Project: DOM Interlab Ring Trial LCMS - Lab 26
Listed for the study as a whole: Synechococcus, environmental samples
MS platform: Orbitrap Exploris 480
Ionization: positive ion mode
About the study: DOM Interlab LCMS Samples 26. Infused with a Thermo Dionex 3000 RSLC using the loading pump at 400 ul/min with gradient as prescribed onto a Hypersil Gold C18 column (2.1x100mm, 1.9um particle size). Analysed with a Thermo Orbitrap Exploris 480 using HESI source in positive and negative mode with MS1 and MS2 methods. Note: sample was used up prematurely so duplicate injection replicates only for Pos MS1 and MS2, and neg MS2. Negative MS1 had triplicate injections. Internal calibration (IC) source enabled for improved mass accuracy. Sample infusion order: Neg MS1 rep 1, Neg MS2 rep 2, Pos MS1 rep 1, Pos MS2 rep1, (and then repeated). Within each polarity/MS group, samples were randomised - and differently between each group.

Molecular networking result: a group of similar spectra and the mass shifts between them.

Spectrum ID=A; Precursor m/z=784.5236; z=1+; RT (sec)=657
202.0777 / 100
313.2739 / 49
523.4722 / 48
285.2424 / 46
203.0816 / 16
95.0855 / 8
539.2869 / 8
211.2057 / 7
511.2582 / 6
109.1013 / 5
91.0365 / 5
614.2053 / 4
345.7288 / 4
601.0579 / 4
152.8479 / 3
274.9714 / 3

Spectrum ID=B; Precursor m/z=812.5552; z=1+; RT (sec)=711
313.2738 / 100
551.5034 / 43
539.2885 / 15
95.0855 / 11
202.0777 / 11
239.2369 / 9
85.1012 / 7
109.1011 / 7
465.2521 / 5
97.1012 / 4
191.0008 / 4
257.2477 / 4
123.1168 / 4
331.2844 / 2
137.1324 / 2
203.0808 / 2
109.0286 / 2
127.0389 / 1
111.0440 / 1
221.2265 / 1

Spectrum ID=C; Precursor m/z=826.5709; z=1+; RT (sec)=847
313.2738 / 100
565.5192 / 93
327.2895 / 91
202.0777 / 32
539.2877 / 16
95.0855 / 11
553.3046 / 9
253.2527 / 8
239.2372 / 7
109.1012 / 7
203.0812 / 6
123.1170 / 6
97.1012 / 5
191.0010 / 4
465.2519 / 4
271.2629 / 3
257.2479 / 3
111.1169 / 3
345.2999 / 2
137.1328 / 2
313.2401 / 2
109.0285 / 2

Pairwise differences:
C - A: 42.0474 (+C3H6)
C - B: 14.0157 (+CH2)

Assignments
A: sulfoquinovosyldiacylglycerol; SQDG 14:0_16:0; C39H74O12S; [M+NH4]+. The spectrum gives chain length, not branching or attachment site.
C: Level 3: SQDG 16:0_17:0 | C42H80O12S | [M+NH4]+.
B: sulfoquinovosyldiacylglycerol; SQDG 16:0_16:0; C41H78O12S; [M+NH4]+. Branching and the place of the chain on the backbone are not determined.
